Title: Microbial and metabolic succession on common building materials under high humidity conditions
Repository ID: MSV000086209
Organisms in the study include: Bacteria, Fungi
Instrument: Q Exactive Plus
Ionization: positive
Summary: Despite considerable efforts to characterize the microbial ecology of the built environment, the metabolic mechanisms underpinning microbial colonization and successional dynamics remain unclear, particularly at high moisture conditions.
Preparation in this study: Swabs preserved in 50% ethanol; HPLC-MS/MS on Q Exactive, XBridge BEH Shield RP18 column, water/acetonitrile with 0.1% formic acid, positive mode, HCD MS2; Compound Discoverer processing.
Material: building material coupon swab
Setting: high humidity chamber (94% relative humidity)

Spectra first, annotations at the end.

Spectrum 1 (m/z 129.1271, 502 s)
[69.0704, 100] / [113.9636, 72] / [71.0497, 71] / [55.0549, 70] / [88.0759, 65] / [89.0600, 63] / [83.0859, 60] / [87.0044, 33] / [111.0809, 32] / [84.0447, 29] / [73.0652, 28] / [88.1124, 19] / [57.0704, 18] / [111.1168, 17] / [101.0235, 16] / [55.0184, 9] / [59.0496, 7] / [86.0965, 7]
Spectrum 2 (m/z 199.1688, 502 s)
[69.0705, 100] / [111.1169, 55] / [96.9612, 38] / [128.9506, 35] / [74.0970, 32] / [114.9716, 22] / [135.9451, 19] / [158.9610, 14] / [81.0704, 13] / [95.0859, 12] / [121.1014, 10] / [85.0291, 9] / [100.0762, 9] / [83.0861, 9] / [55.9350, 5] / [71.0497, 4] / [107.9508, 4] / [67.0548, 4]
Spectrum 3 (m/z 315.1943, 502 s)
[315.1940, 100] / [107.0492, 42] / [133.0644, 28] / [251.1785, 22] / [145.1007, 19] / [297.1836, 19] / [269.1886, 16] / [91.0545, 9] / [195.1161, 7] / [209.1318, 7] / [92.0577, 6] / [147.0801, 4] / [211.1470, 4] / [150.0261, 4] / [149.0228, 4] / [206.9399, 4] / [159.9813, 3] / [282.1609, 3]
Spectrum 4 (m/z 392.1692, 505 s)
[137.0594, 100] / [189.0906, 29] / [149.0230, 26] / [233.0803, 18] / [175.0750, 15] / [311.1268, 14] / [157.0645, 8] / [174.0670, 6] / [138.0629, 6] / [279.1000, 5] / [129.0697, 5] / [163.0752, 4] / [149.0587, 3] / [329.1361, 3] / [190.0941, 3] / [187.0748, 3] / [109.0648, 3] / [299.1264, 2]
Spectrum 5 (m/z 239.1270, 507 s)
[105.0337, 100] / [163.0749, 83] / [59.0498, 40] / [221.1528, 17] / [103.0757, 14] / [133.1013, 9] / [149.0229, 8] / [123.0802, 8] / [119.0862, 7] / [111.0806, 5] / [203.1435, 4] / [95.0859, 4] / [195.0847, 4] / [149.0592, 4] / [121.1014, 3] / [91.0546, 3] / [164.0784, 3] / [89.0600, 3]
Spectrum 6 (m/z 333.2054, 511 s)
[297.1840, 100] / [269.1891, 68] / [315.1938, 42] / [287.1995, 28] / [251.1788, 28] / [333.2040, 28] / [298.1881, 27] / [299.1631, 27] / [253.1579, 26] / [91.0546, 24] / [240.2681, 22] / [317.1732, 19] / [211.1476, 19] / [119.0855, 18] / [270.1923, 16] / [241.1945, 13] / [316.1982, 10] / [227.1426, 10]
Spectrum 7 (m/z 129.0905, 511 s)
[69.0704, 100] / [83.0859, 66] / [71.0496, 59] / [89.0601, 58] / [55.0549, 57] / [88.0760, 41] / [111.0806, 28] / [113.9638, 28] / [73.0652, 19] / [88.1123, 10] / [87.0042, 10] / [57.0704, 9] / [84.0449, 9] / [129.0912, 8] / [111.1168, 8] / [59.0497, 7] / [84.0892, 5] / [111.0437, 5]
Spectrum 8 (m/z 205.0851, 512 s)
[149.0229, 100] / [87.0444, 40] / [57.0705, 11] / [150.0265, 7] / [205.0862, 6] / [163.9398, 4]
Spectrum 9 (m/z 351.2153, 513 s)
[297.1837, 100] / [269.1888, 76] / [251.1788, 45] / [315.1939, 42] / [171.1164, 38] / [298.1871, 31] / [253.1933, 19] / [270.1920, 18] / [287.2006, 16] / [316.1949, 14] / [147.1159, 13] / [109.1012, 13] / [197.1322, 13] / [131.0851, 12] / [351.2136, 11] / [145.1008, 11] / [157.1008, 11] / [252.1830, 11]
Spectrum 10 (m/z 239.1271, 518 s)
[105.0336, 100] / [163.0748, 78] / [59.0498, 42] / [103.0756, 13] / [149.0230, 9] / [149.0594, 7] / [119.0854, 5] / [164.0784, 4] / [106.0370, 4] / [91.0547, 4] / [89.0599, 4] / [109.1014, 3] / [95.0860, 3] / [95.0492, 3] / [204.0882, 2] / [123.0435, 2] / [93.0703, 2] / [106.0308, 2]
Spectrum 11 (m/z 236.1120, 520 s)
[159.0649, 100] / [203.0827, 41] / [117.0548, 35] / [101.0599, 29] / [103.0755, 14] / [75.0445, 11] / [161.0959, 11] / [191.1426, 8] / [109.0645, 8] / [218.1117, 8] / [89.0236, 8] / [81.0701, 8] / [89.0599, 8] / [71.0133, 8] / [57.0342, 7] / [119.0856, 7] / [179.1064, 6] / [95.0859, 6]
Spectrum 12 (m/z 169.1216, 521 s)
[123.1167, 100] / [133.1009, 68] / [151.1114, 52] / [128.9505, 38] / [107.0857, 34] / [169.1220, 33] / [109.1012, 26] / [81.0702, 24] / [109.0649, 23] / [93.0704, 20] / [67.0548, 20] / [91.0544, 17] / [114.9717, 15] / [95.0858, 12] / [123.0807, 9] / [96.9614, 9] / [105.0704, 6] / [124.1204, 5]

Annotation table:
1 (129.1271): C8H17O+; most likely C8H16O as [M+H]+. No structure assigned.
Assigned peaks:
- 111.1168: C8H15+ (H2O lost)
- 83.0859: C6H11+ (C2H6O lost)
- 73.0652: C4H9O+ (C4H8 lost)
- 71.0497: C4H7O+ (C4H10 lost)
- 69.0704: C5H9+ (C3H8O lost)
- 59.0496: C3H7O+ (C5H10 lost)
- 57.0704: C4H9+ (C4H8O lost)
- 55.0549: C4H7+ (C4H10O lost)
Possible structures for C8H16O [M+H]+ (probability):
- 1-Octen-3-ol, C=CC(O)CCCCC 45%
- CC(C)=CCCC(C)O 5%
- 3-Octen-2-ol, CCCCC=CC(C)O 4%
- 2-Octen-4-ol, CC=CC(O)CCCC 3%
- none of these 43%
2 (199.1688): C12H23O2+; most likely C12H22O2 as [M+H]+. No structure assigned. (p = 0.93).
Assigned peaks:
- 121.1014: C9H13+ (C3H10O2 lost)
- 111.1169: C8H15+ (C4H8O2 lost)
- 95.0859: C7H11+ (C5H12O2 lost)
- 85.0291: C4H5O2+ (C8H18 lost)
- 83.0861: C6H11+ (C6H12O2 lost)
- 81.0704: C6H9+ (C6H14O2 lost)
- 71.0497: C4H7O+ (C8H16O lost)
- 69.0705: C5H9+ (C7H14O2 lost)
- 67.0548: C5H7+ (C7H16O2 lost)
3 (315.1943): Ion formula C20H27O3+; adduct and structure open.
Assigned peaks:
- 315.1940: C20H27O3+ precursor
- 297.1836: C20H25O2+ (H2O lost)
- 269.1886: C19H25O+ (CH2O2 lost)
- 251.1785: C19H23+ (CH2O2 + H2O lost)
- 211.1470: C16H19+ (C4H8O3 lost)
- 209.1318: C16H17+ (C4H10O3 lost)
- 195.1161: C15H15+ (C5H12O3 lost)
- 149.0228: C8H5O3+ (C12H22 lost)
- 147.0801: C10H11O+ (C10H16O2 lost)
- 145.1007: C11H13+ (C9H14O3 lost)
- 133.0644: C9H9O+ (C11H18O2 lost)
- 107.0492: C7H7O+
- 91.0545: C7H7+
4 (392.1692): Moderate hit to Nortrachelogenin, c1(OC)cc(CC2COC(=O)C2(O)Cc2ccc(O)c(OC)c2)ccc1O; C20H22O7 as [M+NH4]+. The formula is firmer than the structure. Belongs to Lignans, neolignans and related compounds > Furanoid lignans.
Assigned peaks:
- 329.1361: C19H21O5+ (CH5NO2 lost)
- 311.1268: C19H19O4+ (CH7NO3 lost)
- 279.1000: C18H15O3+ (C2H11NO4 lost)
- 233.0803: C13H13O4+ (C7H13NO3 lost)
- 189.0906: C12H13O2+
- 187.0748: C12H11O2+
- 175.0750: C11H11O2+
- 163.0752: C10H11O2+
- 157.0645: C11H9O+
- 149.0587: C9H9O2+
- 137.0594: C8H9O2+
- 129.0697: C10H9+
5 (239.1270): C13H19O4+; most likely C13H18O4 as [M+H]+. No structure assigned.
Assigned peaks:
- 163.0749: C10H11O2+ (C3H8O2 lost)
- 133.1013: C10H13+ (C3H6O4 lost)
- 123.0802: C8H11O+ (C5H8O3 lost)
- 119.0862: C9H11+ (C4H8O4 lost)
- 111.0806: C7H11O+ (C6H8O3 lost)
- 105.0337: C7H5O+ (C6H14O3 lost)
- 103.0757: C5H11O2+ (C8H8O2 lost)
- 95.0859: C7H11+ (C6H8O4 lost)
- 59.0498: C3H7O+ (C10H12O3 lost)
Possible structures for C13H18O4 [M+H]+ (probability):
- 2-[2-(2-methoxyethoxy)ethoxy]-1-phenylethanone, COCCOCCOCC(=O)c1ccccc1 14%
- 1-(2-hydroxypropoxy)propan-2-yl benzoate, CC(O)COCC(C)OC(=O)c1ccccc1 9%
- none of these 77%
6 (333.2054): Ion formula C20H29O4+; adduct and structure open.
Assigned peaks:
- 333.2040: C20H29O4+ precursor
- 317.1732: C19H25O4+ (CH4 lost)
- 315.1938: C20H27O3+ (H2O lost)
- 299.1631: C19H23O3+ (CH6O lost)
- 297.1840: C20H25O2+ (2 H2O lost)
- 287.1995: C19H27O2+ (CH2O2 lost)
- 269.1891: C19H25O+ (CH2O2 + H2O lost)
- 253.1579: C18H21O+ (C2H8O3 lost)
- 251.1788: C19H23+ (CH6O4 lost)
- 241.1945: C18H25+ (C2H4O4 lost)
- 227.1426: C16H19O+ (C4H10O3 lost)
- 211.1476: C16H19+ (C4H10O4 lost)
- 119.0855: C9H11+
- 91.0546: C7H7+
7 (129.0905): C7H13O2+; most likely C7H12O2 as [M+H]+. No structure assigned.
Assigned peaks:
- 129.0912: C7H13O2+ precursor
- 111.0806: C7H11O+ (H2O lost)
- 83.0859: C6H11+ (CH2O2 lost)
- 73.0652: C4H9O+ (C3H4O lost)
- 71.0496: C4H7O+ (C3H6O lost)
- 69.0704: C5H9+ (C2H4O2 lost)
- 59.0497: C3H7O+ (C4H6O lost)
- 57.0704: C4H9+ (C3H4O2 lost)
- 55.0549: C4H7+ (C3H6O2 lost)
8 (205.0851): Ion formula C12H13O3+; adduct and structure open. (p = 1.00).
Assigned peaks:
- 205.0862: C12H13O3+ precursor
- 149.0229: C8H5O3+ (C4H8 lost)
- 87.0444: C4H7O2+ (C8H6O lost)
- 57.0705: C4H9+ (C8H4O3 lost)
9 (351.2153): C20H31O5+; most likely C20H30O5 as [M+H]+. No structure assigned. (p = 0.98).
Assigned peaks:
- 351.2136: C20H31O5+ precursor
- 315.1939: C20H27O3+ (2 H2O lost)
- 297.1837: C20H25O2+ (3 H2O lost)
- 287.2006: C19H27O2+ (CH2O2 + H2O lost)
- 269.1888: C19H25O+ (CH6O4 lost)
- 253.1933: C19H25+ (CH6O5 lost)
- 251.1788: C19H23+ (CH8O5 lost)
- 171.1164: C13H15+ (C7H16O5 lost)
- 157.1008: C12H13+ (C8H18O5 lost)
- 147.1159: C11H15+
- 145.1008: C11H13+
- 131.0851: C10H11+
- 109.1012: C8H13+
10 (239.1271): C13H19O4+; most likely C13H18O4 as [M+H]+. No structure assigned. (p = 0.98).
Assigned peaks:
- 163.0748: C10H11O2+ (C3H8O2 lost)
- 149.0594: C9H9O2+ (C4H10O2 lost)
- 119.0854: C9H11+ (C4H8O4 lost)
- 105.0336: C7H5O+ (C6H14O3 lost)
- 103.0756: C5H11O2+ (C8H8O2 lost)
- 59.0498: C3H7O+ (C10H12O3 lost)
Possible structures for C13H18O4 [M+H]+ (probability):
- 2-[2-(2-methoxyethoxy)ethoxy]-1-phenylethanone, COCCOCCOCC(=O)c1ccccc1 14%
- 1-(2-hydroxypropoxy)propan-2-yl benzoate, CC(O)COCC(C)OC(=O)c1ccccc1 9%
- none of these 77%
11 (236.1120): C9H18NO6+; most likely C9H14O6 as [M+NH4]+. No structure assigned.
Assigned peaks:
- 159.0649: C7H11O4+ (C2H7NO2 lost)
- 117.0548: C5H9O3+ (C4H9NO3 lost)
- 109.0645: C7H9O+ (C2H9NO5 lost)
- 103.0755: C5H11O2+ (C4H7NO4 lost)
- 101.0599: C5H9O2+ (C4H9NO4 lost)
- 95.0859: C7H11+ (C2H7NO6 lost)
- 89.0599: C4H9O2+ (C5H9NO4 lost)
- 89.0236: C3H5O3+ (C6H13NO3 lost)
- 81.0701: C6H9+ (C3H9NO6 lost)
- 75.0445: C3H7O2+ (C6H11NO4 lost)
- 71.0133: C3H3O2+ (C6H15NO4 lost)
- 57.0342: C3H5O+ (C6H13NO5 lost)
Possible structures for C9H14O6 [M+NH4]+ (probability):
- 1,1-diacetyloxypropan-2-yl acetate, CC(=O)OC(C)C(OC(C)=O)OC(C)=O 29%
- triacetin, CC(=O)OCC(COC(C)=O)OC(C)=O 18%
- 3,3-diacetyloxypropyl acetate, CC(=O)OCCC(OC(C)=O)OC(C)=O 8%
- 1,1-diacetyloxypropyl acetate, CCC(OC(C)=O)(OC(C)=O)OC(C)=O 4%
- ethyl 2,2-diacetyloxypropanoate, CCOC(=O)C(C)(OC(C)=O)OC(C)=O 4%
- none of these 37%
12 (169.1216): C10H17O2+; most likely C10H16O2 as [M+H]+. No structure assigned.
Assigned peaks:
- 169.1220: C10H17O2+ precursor
- 151.1114: C10H15O+ (H2O lost)
- 133.1009: C10H13+ (2 H2O lost)
- 123.1167: C9H15+ (CH2O2 lost)
- 123.0807: C8H11O+ (C2H6O lost)
- 109.1012: C8H13+ (C2H4O2 lost)
- 109.0649: C7H9O+ (C3H8O lost)
- 107.0857: C8H11+ (C2H6O2 lost)
- 105.0704: C8H9+ (C2H8O2 lost)
- 95.0858: C7H11+ (C3H6O2 lost)
- 93.0704: C7H9+ (C3H8O2 lost)
- 91.0544: C7H7+ (C3H10O2 lost)
- 81.0702: C6H9+ (C4H8O2 lost)
- 67.0548: C5H7+ (C5H10O2 lost)
